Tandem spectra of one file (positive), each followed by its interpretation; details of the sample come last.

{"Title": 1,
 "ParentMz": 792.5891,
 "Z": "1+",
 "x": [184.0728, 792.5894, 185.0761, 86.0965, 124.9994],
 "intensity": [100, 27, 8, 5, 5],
 "label": ["C5H15NO4P+", "precursor", "", "C5H12N+", "C2H6O4P+"]}
Assignment: Level 3: PC O-38:6 | C46H82NO7P | [M+H]+. tR 1496 s.

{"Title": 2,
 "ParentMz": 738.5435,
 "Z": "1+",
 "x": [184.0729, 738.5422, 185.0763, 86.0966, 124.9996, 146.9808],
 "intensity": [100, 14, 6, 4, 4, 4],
 "label": ["C5H15NO4P+", "precursor", "", "C5H12N+", "", ""]}
Assignment: Likely formula C42H76NO7P ([M+H]+, ion C42H77NO7P+). Estimated probability 0.96. tR 1057 s.

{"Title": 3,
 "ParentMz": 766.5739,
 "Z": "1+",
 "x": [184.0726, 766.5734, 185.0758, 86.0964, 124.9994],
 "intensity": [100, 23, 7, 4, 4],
 "label": ["C5H15NO4P+", "precursor", "", "C5H12N+", ""]}
Assignment: Level 3: PC O-36:5 | C44H80NO7P | [M+H]+. tR 1477 s.

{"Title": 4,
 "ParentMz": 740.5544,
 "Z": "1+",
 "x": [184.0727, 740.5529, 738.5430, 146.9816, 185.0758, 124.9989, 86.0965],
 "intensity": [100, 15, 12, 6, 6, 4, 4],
 "label": ["", "precursor", "", "C2H5NaO4P+", "", "", ""]}
Assignment: Ion formula C40H80NNaO7P+; adduct and structure open. This ion alone may not settle the call. Estimated probability 0.95. tR 1060 s.

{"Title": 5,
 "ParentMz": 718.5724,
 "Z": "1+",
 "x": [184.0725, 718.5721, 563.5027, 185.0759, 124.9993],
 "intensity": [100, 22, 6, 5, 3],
 "label": ["C5H15NO4P+", "precursor", "C36H67O4+", "", ""]}
Assignment: Lipid: PC O-32:1 (C40H80NO7P, [M+H]+). tR 1072 s.

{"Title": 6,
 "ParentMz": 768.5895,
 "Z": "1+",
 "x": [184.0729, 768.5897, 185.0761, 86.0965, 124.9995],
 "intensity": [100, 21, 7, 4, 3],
 "label": ["C5H15NO4P+", "precursor", "", "C5H12N+", ""]}
Assignment: [M+H]+ of PC O-36:4, C44H82NO7P (rule-based lipid annotation). Only the total of carbons and double bonds is known. tR 995 s.

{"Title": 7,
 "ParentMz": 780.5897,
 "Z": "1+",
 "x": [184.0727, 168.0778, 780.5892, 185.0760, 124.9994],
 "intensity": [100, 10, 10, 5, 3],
 "label": ["C5H15NO4P+", "C5H15NO3P+", "precursor", "", ""]}
Assignment: Ion formula C45H83NO7P+; adduct and structure open. Estimated probability 0.99. tR 994 s.

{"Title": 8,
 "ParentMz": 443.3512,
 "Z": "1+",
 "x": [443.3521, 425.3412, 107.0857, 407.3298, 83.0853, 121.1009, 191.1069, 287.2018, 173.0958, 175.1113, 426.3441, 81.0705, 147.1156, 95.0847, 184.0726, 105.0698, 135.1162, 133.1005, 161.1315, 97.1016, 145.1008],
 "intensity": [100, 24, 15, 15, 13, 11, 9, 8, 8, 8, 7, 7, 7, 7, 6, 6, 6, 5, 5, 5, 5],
 "label": ["precursor", "C29H45O2+", "C8H11+", "C29H43O+", "C6H11+", "C9H13+", "C12H15O2+", "", "C12H13O+", "C12H15O+", "", "C6H9+", "C11H15+", "C7H11+", "", "C8H9+", "C10H15+", "C10H13+", "C12H17+", "C7H13+", "C11H13+"]}
Assignment: Ion formula C29H47O3+; adduct and structure open. Estimated probability 0.99. tR 1008 s.

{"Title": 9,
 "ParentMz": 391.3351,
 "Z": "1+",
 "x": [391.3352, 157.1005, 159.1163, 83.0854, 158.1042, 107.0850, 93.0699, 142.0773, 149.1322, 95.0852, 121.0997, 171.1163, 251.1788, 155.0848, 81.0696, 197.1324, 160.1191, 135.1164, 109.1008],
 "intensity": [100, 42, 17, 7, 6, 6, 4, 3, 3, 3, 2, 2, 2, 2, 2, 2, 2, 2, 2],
 "label": ["precursor", "C12H13+", "C12H15+", "C6H11+", "", "C8H11+", "C7H9+", "", "C11H17+", "C7H11+", "", "C13H15+", "C19H23+", "C12H11+", "C6H9+", "C15H17+", "", "C10H15+", "C8H13+"]}
Assignment: Ion formula C29H43+; adduct and structure open. This ion alone may not settle the call. Estimated probability 0.97. tR 993 s.

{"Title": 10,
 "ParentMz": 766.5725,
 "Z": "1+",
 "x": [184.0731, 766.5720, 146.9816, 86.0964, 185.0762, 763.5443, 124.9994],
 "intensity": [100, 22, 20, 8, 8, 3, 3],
 "label": ["C5H15NO4P+", "precursor", "", "C5H12N+", "", "", ""]}
Assignment: Ion formula C44H81NO7P+; adduct and structure open. Likely class: Glycerophospholipids. Estimated probability 1.00. tR 1301 s.

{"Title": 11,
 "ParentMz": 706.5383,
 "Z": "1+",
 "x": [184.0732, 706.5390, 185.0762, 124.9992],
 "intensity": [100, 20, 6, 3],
 "label": ["C5H15NO4P+", "precursor", "", ""]}
Assignment: Likely formula C38H76NO8P ([M+H]+, ion C38H77NO8P+). Likely class: Glycerophospholipids. Estimated probability 1.00. tR 1466 s.

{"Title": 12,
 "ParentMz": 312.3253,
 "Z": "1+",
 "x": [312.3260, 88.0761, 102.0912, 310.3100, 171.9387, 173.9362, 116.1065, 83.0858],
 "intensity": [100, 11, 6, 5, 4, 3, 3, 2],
 "label": ["precursor", "C4H10NO+", "C5H12NO+", "", "", "", "C6H14NO+", "C6H11+"]}
Assignment: Likely formula C20H41NO ([M+H]+, ion C20H42NO+). Estimated probability 0.96. tR 1006 s.
Possible structures for C20H41NO [M+H]+ (probability): Icosanamide, CCCCCCCCCCCCCCCCCCCC(N)=O: 0.38; 4-hexadecylmorpholine, CCCCCCCCCCCCCCCCN1CCOCC1: 0.09; none of these: 0.53

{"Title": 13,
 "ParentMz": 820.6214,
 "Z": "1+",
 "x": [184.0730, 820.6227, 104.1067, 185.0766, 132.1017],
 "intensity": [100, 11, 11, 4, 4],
 "label": ["C5H15NO4P+", "precursor", "C5H14NO+", "", ""]}
Assignment: Lipid: PC O-40:6 (C48H86NO7P, [M+H]+). Sum composition; the individual chains are not resolved. tR 1106 s.

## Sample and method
Species: Agelas (sponge)
Study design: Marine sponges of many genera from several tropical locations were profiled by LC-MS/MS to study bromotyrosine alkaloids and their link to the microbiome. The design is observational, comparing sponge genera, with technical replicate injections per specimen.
Sample: material: frozen sponge tissue; extract: dichloromethane-methanol (1:1); setting: Solomon Islands; method: C18 reversed phase, positive ESI, Bruker ImpactII Qq-TOF
Study: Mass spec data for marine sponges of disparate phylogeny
Tags: Marine sponge, Natural products
Accession: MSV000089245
